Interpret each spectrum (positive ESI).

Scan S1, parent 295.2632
67.055 [27] (C5H7+); 69.071 [43] (C5H9+); 81.071 [78] (C6H9+); 83.086 [61] (C6H11+); 95.086 [100] (C7H11+); 97.102 [55] (C7H13+ (C12H22O2 lost)); 109.102 [64] (C8H13+ (C11H22O2 lost)); 123.117 [26] (C9H15+ (C10H20O2 lost)); 277.252 [26]; 295.263 [28] (C19H35O2+ precursor)
Ion formula C19H35O2+; adduct and structure open. Confidence 1.00. RT = 7.3 min

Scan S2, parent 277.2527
67.055 [28] (C5H7+); 81.071 [55] (C6H9+ (C13H24O lost)); 83.086 [19] (C6H11+ (C13H22O lost)); 95.086 [77] (C7H11+ (C12H22O lost)); 109.102 [46] (C8H13+ (C11H20O lost)); 123.118 [20] (C9H15+ (C10H18O lost)); 213.080 [33]; 231.091 [24]; 259.242 [30]; 277.253 [100] (C19H33O+ precursor)
Ion formula C19H33O+; adduct and structure open. Confidence 1.00. RT = 7.3 min

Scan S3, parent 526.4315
89.060 [100]; 107.071 [4]; 133.086 [70]; 177.112 [20]; 239.149 [4]; 283.176 [3]; 327.202 [35] (C14H31O8+ (C13H29N lost))
C27H60NO8+; most likely C27H56O8 as [M+NH4]+. No structure assigned. Confidence 0.99. RT = 7.4 min.
Possible structures for C27H56O8 [M+NH4]+ (probability): CCCCCCCCCCCCCOCCOCCOCCOCCOCCOCCOCCO, p=0.19; CCCCCCCCCCCC(C)OCCOCCOCCOCCOCCOCCOCCO (in silico), p=0.10; not listed, p=0.71

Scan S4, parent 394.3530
89.060 [100]; 107.071 [9] (C4H11O3+); 133.086 [52]; 151.097 [7] (C6H15O4+); 177.113 [9]; 195.123 [95] (C8H19O5+ (C13H29N lost)); 353.177 [3]
C21H48NO5+; most likely C21H44O5 as [M+NH4]+. No structure assigned. Confidence 0.98. RT = 7.4 min.
Possible structures for C21H44O5 [M+NH4]+ (probability): 2-[2-[2-(2-tridecoxyethoxy)ethoxy]ethoxy]ethanol, CCCCCCCCCCCCCOCCOCCOCCOCCO, p=0.13; 2-[2-[2-(2-tridecan-7-yloxyethoxy)ethoxy]ethoxy]ethanol, CCCCCCC(CCCCCC)OCCOCCOCCOCCO, p=0.06; CCCCCCCCCCCC(C)OCCOCCOCCOCCO (in silico), p=0.04; not listed, p=0.77

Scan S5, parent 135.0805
95.050 [52] (C6H7O+ (C3H4 lost)); 105.045 [5]; 107.050 [100] (C7H7O+ (C2H4 lost)); 107.086 [5] (C8H11+ (CO lost)); 135.081 [60] (C9H11O+ precursor)
Ion formula C9H11O+; adduct and structure open. Confidence 1.00. RT = 7.4 min

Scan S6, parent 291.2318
57.071 [33] (C4H9+); 85.065 [16] (C5H9O+); 161.096 [3]; 179.107 [100] (C11H15O2+ (C8H16 lost)); 235.169 [14] (C15H23O2+ (C4H8 lost)); 291.232 [35] (C19H31O2+ precursor)
C19H31O2+; most likely C19H30O2 as [M+H]+. No structure assigned. Confidence 0.99. RT = 7.5 min.
Possible structures for C19H30O2 [M+H]+ (probability): 1-(3,5-ditert-butyl-4-hydroxyphenyl)pentan-1-one, CCCCC(=O)c1cc(C(C)(C)C)c(O)c(C(C)(C)C)c1, p=0.10; not listed, p=0.90

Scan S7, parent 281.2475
67.055 [37] (C5H7+); 69.071 [30] (C5H9+); 81.071 [86] (C6H9+); 83.086 [37] (C6H11+ (C12H22O2 lost)); 95.086 [100] (C7H11+ (C11H22O2 lost)); 97.102 [29] (C7H13+ (C11H20O2 lost)); 109.102 [64] (C8H13+ (C10H20O2 lost)); 123.117 [31] (C9H15+ (C9H18O2 lost)); 245.227 [33] (C18H29+ (2 H2O lost)); 263.237 [31]
Ion formula C18H33O2+; adduct and structure open. Confidence 1.00. RT = 7.5 min

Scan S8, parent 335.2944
57.071 [16] (C4H9+); 67.055 [62] (C5H7+); 69.071 [15] (C5H9+); 81.071 [100] (C6H9+); 83.086 [17] (C6H11+); 95.086 [93] (C7H11+); 109.102 [60] (C8H13+); 123.117 [37] (C9H15+); 137.133 [15] (C10H17+ (C12H22O2 lost)); 335.295 [60] (C22H39O2+ precursor)
Ion formula C22H39O2+; adduct and structure open. Class: Fatty Acyls. Confidence 1.00. RT = 7.5 min

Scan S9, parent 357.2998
57.071 [52] (C4H9+); 69.071 [47] (C5H9+); 71.086 [48] (C5H11+); 81.071 [73] (C6H9+); 83.086 [50] (C6H11+); 95.086 [100] (C7H11+); 97.102 [47] (C7H13+); 109.102 [60] (C8H13+); 321.279 [51] (C21H37O2+ (2 H2O lost)); 357.300 [78] (C21H41O4+ precursor)
Lipid MG 18:1 (C21H40O4, [M+H]+); chains and positions are not fixed. Confidence 0.95. RT = 7.6 min

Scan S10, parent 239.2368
57.071 [100] (C4H9+ (C12H22O lost)); 67.055 [36] (C5H7+ (C11H24O lost)); 69.071 [23] (C5H9+ (C11H22O lost)); 71.086 [78] (C5H11+ (C11H20O lost)); 81.071 [43] (C6H9+ (C10H22O lost)); 83.086 [32] (C6H11+ (C10H20O lost)); 85.102 [40] (C6H13+ (C10H18O lost)); 95.086 [72] (C7H11+ (C9H20O lost)); 97.102 [16] (C7H13+ (C9H18O lost)); 109.102 [28] (C8H13+ (C8H18O lost))
Ion formula C16H31O+; adduct and structure open. Confidence 1.00. RT = 7.6 min

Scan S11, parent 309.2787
67.055 [31] (C5H7+); 69.071 [51] (C5H9+); 81.071 [75] (C6H9+); 83.086 [56] (C6H11+); 95.086 [100] (C7H11+); 97.102 [58] (C7H13+); 109.102 [58] (C8H13+); 111.117 [23] (C8H15+ (C12H22O2 lost)); 123.117 [25] (C9H15+ (C11H22O2 lost)); 291.268 [25]
Ion formula C20H37O2+; adduct and structure open. Confidence 1.00. RT = 7.7 min

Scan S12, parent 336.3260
67.055 [42] (C5H7+); 69.071 [72] (C5H9+); 81.071 [91] (C6H9+); 83.086 [74] (C6H11+); 95.086 [100] (C7H11+); 97.102 [63] (C7H13+); 109.102 [67] (C8H13+); 301.289 [45]; 319.300 [86]; 336.326 [79] (C22H42NO+ precursor)
C22H42NO+; most likely C22H41NO as [M+H]+. No structure assigned. Confidence 0.94. RT = 7.7 min

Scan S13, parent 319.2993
67.055 [43] (C5H7+); 81.071 [82] (C6H9+); 83.086 [16] (C6H11+); 95.086 [93] (C7H11+); 109.102 [61] (C8H13+); 121.102 [19] (C9H13+ (C13H26O lost)); 123.117 [30] (C9H15+ (C13H24O lost)); 135.117 [17] (C10H15+ (C12H24O lost)); 301.289 [21]; 319.299 [100] (C22H39O+ precursor)
Ion formula C22H39O+; adduct and structure open. Confidence 1.00. RT = 7.7 min

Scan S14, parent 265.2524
69.071 [53] (C5H9+ (C13H24O lost)); 81.071 [38] (C6H9+ (C12H24O lost)); 83.086 [52] (C6H11+ (C12H22O lost)); 95.086 [52] (C7H11+ (C11H22O lost)); 97.102 [47] (C7H13+ (C11H20O lost)); 109.102 [28] (C8H13+ (C10H20O lost)); 121.101 [31] (C9H13+ (C9H20O lost)); 135.117 [27] (C10H15+ (C8H18O lost)); 247.242 [35] (C18H31+ (H2O lost)); 265.253 [100] (C18H33O+ precursor)
Ion formula C18H33O+; adduct and structure open. Class: Fatty Acyls. Confidence 1.00. RT = 7.8 min

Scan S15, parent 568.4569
62.061 [4]; 81.071 [14] (C6H9+); 84.081 [7] (C5H10N+); 95.086 [3]; 102.092 [31] (C5H12NO+); 123.117 [40] (C9H15+); 311.294 [47]; 368.353 [100] (C23H46NO2+); 394.366 [3]; 568.458 [35] (C33H62NO6+ precursor)
C33H62NO6+; most likely C33H61NO6 as [M+H]+. No structure assigned. Confidence 0.97. RT = 7.8 min.
Possible structures for C33H61NO6 [M+H]+ (probability): CCCCCCCCCCCCCCCCCC(=O)OCCN1C(C)(C)CC(OC(=O)CCC(=O)O)CC1(C)C (in silico), p=0.22; not listed, p=0.78

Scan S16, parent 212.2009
57.071 [33] (C4H9+ (C9H17NO lost)); 69.071 [70] (C5H9+ (C8H17NO lost)); 83.086 [63] (C6H11+ (C7H15NO lost)); 95.086 [43] (C7H11+ (C6H15NO lost)); 97.102 [74] (C7H13+ (C6H13NO lost)); 100.076 [35] (C5H10NO+ (C8H16 lost)); 121.102 [46]; 177.164 [100] (C13H21+ (H2O + NH3 lost)); 195.174 [47] (C13H23O+ (NH3 lost)); 212.201 [98] (C13H26NO+ precursor)
Ion formula C13H26NO+; adduct and structure open. Confidence 1.00. RT = 8.0 min

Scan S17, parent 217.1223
57.071 [42] (C4H9+ (C10H8O2 lost)); 133.065 [6] (C9H9O+ (C5H8O lost)); 161.060 [100] (C10H9O2+ (C4H8 lost)); 217.123 [22] (C14H17O2+ precursor)
Ion formula C14H17O2+; adduct and structure open. Confidence 1.00. RT = 8.0 min

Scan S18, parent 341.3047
57.071 [31] (C4H9+); 67.055 [25] (C5H7+); 69.071 [41] (C5H9+); 81.071 [76] (C6H9+); 83.086 [63] (C6H11+); 95.086 [100] (C7H11+); 97.102 [67] (C7H13+); 109.102 [78] (C8H13+); 111.118 [26] (C8H15+); 123.117 [32] (C9H15+)
Ion formula C21H41O3+; adduct and structure open. Confidence 1.00. RT = 8.0 min.
Possible structures for C21H40O3 [M+H]+ (probability): (2-heptadec-8-enyl-1,3-dioxolan-4-yl)methanol, CCCCCCCCC=CCCCCCCCC1OCC(CO)O1, p=0.14; not listed, p=0.86

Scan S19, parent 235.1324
57.071 [25] (C4H9+ (C10H10O3 lost)); 69.071 [9] (C5H9+ (C9H10O3 lost)); 81.071 [11] (C6H9+ (C8H10O3 lost)); 91.919 [6]; 95.086 [24] (C7H11+ (C7H8O3 lost)); 109.102 [15] (C8H13+ (C6H6O3 lost)); 123.117 [14] (C9H15+ (C5H4O3 lost)); 161.060 [100] (C10H9O2+ (C4H10O lost)); 179.071 [13] (C10H11O3+ (C4H8 lost)); 217.123 [15] (C14H17O2+ (H2O lost))
Ion formula C14H19O3+; adduct and structure open. Confidence 0.95. RT = 8.0 min

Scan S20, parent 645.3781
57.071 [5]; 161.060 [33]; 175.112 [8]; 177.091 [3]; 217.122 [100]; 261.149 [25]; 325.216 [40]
No annotation. RT = 8.0 min

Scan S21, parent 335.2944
67.055 [55] (C5H7+); 69.071 [25] (C5H9+); 81.071 [100] (C6H9+); 83.086 [21] (C6H11+); 95.086 [90] (C7H11+); 109.102 [54] (C8H13+); 121.102 [13] (C9H13+); 123.117 [32] (C9H15+); 137.133 [15] (C10H17+ (C12H22O2 lost)); 335.296 [43] (C22H39O2+ precursor)
Ion formula C22H39O2+; adduct and structure open. Confidence 1.00. RT = 8.1 min

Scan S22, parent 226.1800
67.055 [37]; 81.070 [100] (C6H9+ (C7H15NO2 lost)); 93.070 [42] (C7H9+ (C6H15NO2 lost)); 95.086 [91] (C7H11+ (C6H13NO2 lost)); 107.086 [66] (C8H11+ (C5H13NO2 lost)); 131.086 [46] (C10H11+ (C3H13NO2 lost)); 163.148 [43] (C12H19+ (CH5NO2 lost)); 173.133 [89] (C13H17+ (2 H2O + NH3 lost)); 180.175 [38] (C12H22N+ (CH2O2 lost)); 226.180 [100] (C13H24NO2+ precursor)
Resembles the [M+H-H2O]+ spectrum of Brassylic acid (O=C(O)CCCCCCCCCCCC(=O)O, m/z 227.1642); the precursor differs by +HN -O. That gives C13H24NO2+. Reads as O replaced by NH (such as acid to amide). The scaffold is a hypothesis. RT = 8.2 min

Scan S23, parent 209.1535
67.055 [38] (C5H7+ (C8H14O2 lost)); 81.071 [100] (C6H9+ (C7H12O2 lost)); 93.070 [32] (C7H9+ (C6H12O2 lost)); 95.086 [94] (C7H11+ (C6H10O2 lost)); 107.086 [39] (C8H11+ (C5H10O2 lost)); 117.960 [23]; 131.086 [23] (C10H11+ (C3H10O2 lost)); 149.133 [25] (C11H17+ (C2H4O2 lost)); 173.133 [41] (C13H17+ (2 H2O lost)); 209.154 [67] (C13H21O2+ precursor)
Ion formula C13H21O2+; adduct and structure open. Confidence 1.00. RT = 8.2 min

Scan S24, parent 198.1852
69.071 [33] (C5H9+ (C7H15NO lost)); 81.071 [27] (C6H9+ (C6H15NO lost)); 83.086 [79] (C6H11+ (C6H13NO lost)); 97.102 [53] (C7H13+ (C5H11NO lost)); 107.086 [26] (C8H11+ (C4H13NO lost)); 115.964 [61]; 133.975 [39]; 163.148 [76] (C12H19+ (H2O + NH3 lost)); 181.159 [51] (C12H21O+ (NH3 lost)); 198.185 [100] (C12H24NO+ precursor)
Ion formula C12H24NO+; adduct and structure open. Class: Fatty Acyls. Confidence 1.00. RT = 8.2 min

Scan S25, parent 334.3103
67.055 [51] (C5H7+); 81.071 [92] (C6H9+); 95.086 [100] (C7H11+); 109.102 [75] (C8H13+); 121.101 [32] (C9H13+); 123.117 [44] (C9H15+); 135.117 [28] (C10H15+ (C12H25NO lost)); 137.133 [23] (C10H17+ (C12H23NO lost)); 317.284 [94] (C22H37O+ (NH3 lost)); 334.311 [60] (C22H40NO+ precursor)
Ion formula C22H40NO+; adduct and structure open. Class: Fatty Acyls. Confidence 1.00. RT = 8.3 min

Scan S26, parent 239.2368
57.071 [83] (C4H9+ (C12H22O lost)); 67.055 [41] (C5H7+ (C11H24O lost)); 69.071 [32] (C5H9+ (C11H22O lost)); 71.086 [65] (C5H11+ (C11H20O lost)); 81.071 [66] (C6H9+ (C10H22O lost)); 83.086 [45] (C6H11+ (C10H20O lost)); 85.102 [40] (C6H13+ (C10H18O lost)); 95.086 [100] (C7H11+ (C9H20O lost)); 97.102 [26] (C7H13+ (C9H18O lost)); 109.102 [46] (C8H13+ (C8H18O lost))
Ion formula C16H31O+; adduct and structure open. Confidence 1.00. RT = 8.3 min

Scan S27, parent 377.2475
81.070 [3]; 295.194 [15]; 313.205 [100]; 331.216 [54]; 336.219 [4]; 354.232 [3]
No annotation. RT = 8.3 min

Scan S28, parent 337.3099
55.055 [28] (C4H7+); 67.055 [34] (C5H7+); 69.071 [56] (C5H9+); 81.071 [81] (C6H9+); 83.086 [66] (C6H11+); 95.086 [100] (C7H11+); 97.102 [68] (C7H13+); 109.102 [62] (C8H13+); 111.117 [24] (C8H15+); 123.117 [30] (C9H15+)
Ion formula C22H41O2+; adduct and structure open. Confidence 1.00. RT = 8.3 min

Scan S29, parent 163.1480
67.055 [11] (C5H7+ (C7H12 lost)); 69.071 [9] (C5H9+ (C7H10 lost)); 79.055 [14] (C6H7+ (C6H12 lost)); 81.071 [50] (C6H9+ (C6H10 lost)); 93.070 [28] (C7H9+ (C5H10 lost)); 95.086 [37] (C7H11+ (C5H8 lost)); 107.086 [46] (C8H11+ (C4H8 lost)); 121.101 [54] (C9H13+ (C3H6 lost)); 135.117 [8] (C10H15+ (C2H4 lost)); 163.148 [100] (C12H19+ precursor)
Ion formula C12H19+; adduct and structure open. Confidence 0.99. RT = 8.3 min

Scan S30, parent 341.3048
57.034 [20] (C3H5O+); 57.071 [67] (C4H9+); 71.086 [55] (C5H11+); 81.070 [20] (C6H9+); 83.086 [15] (C6H11+); 85.102 [37] (C6H13+); 95.086 [30] (C7H11+); 97.102 [15] (C7H13+); 109.101 [16] (C8H13+); 341.305 [100] (C21H41O3+ precursor)
Ion formula C21H41O3+; adduct and structure open. Confidence 1.00. RT = 8.3 min

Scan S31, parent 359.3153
57.071 [100] (C4H9+); 67.055 [22] (C5H7+); 71.086 [91] (C5H11+); 81.071 [46] (C6H9+); 83.086 [31] (C6H11+); 85.102 [65] (C6H13+); 95.086 [78] (C7H11+); 97.102 [39] (C7H13+); 109.102 [40] (C8H13+); 341.305 [83]
[M+H]+ of MG 18:0, C21H42O4; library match, given at the level the spectrum supports. The spectrum gives chain length, not branching or attachment site. RT = 8.3 min

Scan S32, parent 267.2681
57.071 [100] (C4H9+); 67.055 [34] (C5H7+); 69.071 [26] (C5H9+ (C13H26O lost)); 71.086 [80] (C5H11+ (C13H24O lost)); 81.071 [51] (C6H9+ (C12H26O lost)); 83.086 [27] (C6H11+ (C12H24O lost)); 85.102 [42] (C6H13+ (C12H22O lost)); 95.086 [77] (C7H11+ (C11H24O lost)); 97.102 [26] (C7H13+ (C11H22O lost)); 109.102 [32] (C8H13+ (C10H22O lost))
Ion formula C18H35O+; adduct and structure open. Class: Fatty Acyls. Confidence 1.00. RT = 8.3 min

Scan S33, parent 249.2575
55.055 [10] (C4H7+ (C14H26 lost)); 67.055 [52] (C5H7+ (C13H26 lost)); 69.071 [16] (C5H9+ (C13H24 lost)); 81.071 [72] (C6H9+ (C12H24 lost)); 83.086 [16] (C6H11+ (C12H22 lost)); 95.086 [100] (C7H11+ (C11H22 lost)); 97.102 [16] (C7H13+ (C11H20 lost)); 109.102 [48] (C8H13+ (C10H20 lost)); 123.117 [18] (C9H15+ (C9H18 lost)); 249.258 [15] (C18H33+ precursor)
Ion formula C18H33+; adduct and structure open. Confidence 1.00. RT = 8.4 min

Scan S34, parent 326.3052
57.071 [100] (C4H9+); 69.071 [22] (C5H9+); 71.086 [82] (C5H11+); 81.071 [28] (C6H9+); 83.086 [23] (C6H11+); 85.102 [53] (C6H13+); 95.086 [39] (C7H11+); 97.102 [24] (C7H13+); 109.102 [24] (C8H13+); 285.277 [77]
Ion formula C20H40NO2+; adduct and structure open. Confidence 0.99. RT = 8.4 min

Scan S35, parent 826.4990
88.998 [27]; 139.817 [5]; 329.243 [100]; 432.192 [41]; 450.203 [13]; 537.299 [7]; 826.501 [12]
Unknown. RT = 8.5 min

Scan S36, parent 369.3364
57.071 [26] (C4H9+); 67.055 [29] (C5H7+); 69.071 [48] (C5H9+); 81.071 [76] (C6H9+); 83.086 [70] (C6H11+); 95.086 [100] (C7H11+); 97.102 [79] (C7H13+); 109.101 [74] (C8H13+); 111.117 [30] (C8H15+); 123.117 [35] (C9H15+)
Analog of FA 22:1; mass difference +30.0106, +CH2O. So [M+H]+ of C23H44O3. RT = 8.6 min

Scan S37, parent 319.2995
67.055 [55] (C5H7+); 81.071 [91] (C6H9+); 95.086 [100] (C7H11+); 109.102 [62] (C8H13+); 121.101 [16] (C9H13+ (C13H26O lost)); 123.117 [35] (C9H15+ (C13H24O lost)); 135.117 [15] (C10H15+ (C12H24O lost)); 137.133 [17] (C10H17+ (C12H22O lost)); 301.289 [17] (C22H37+ (H2O lost)); 319.300 [100] (C22H39O+ precursor)
Ion formula C22H39O+; adduct and structure open. Confidence 1.00. RT = 8.6 min

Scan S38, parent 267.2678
57.071 [70] (C4H9+); 67.055 [46] (C5H7+); 69.071 [33] (C5H9+ (C13H26O lost)); 71.086 [58] (C5H11+ (C13H24O lost)); 81.071 [73] (C6H9+ (C12H26O lost)); 83.086 [39] (C6H11+ (C12H24O lost)); 85.102 [29] (C6H13+ (C12H22O lost)); 95.086 [100] (C7H11+ (C11H24O lost)); 97.102 [32] (C7H13+ (C11H22O lost)); 109.102 [41] (C8H13+ (C10H22O lost))
Ion formula C18H35O+; adduct and structure open. Confidence 1.00. RT = 8.8 min

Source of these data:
Organism or sample type: Homo sapiens
Acquired on: Q Exactive
Study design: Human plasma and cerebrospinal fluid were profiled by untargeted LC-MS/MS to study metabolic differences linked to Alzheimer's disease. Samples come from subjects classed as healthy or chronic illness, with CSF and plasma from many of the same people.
Run details: clinical group: healthy; material: cerebrospinal fluid; method: C18 reverse phase, positive mode, Q Exactive; extract: methanol-water (4:1)
Title: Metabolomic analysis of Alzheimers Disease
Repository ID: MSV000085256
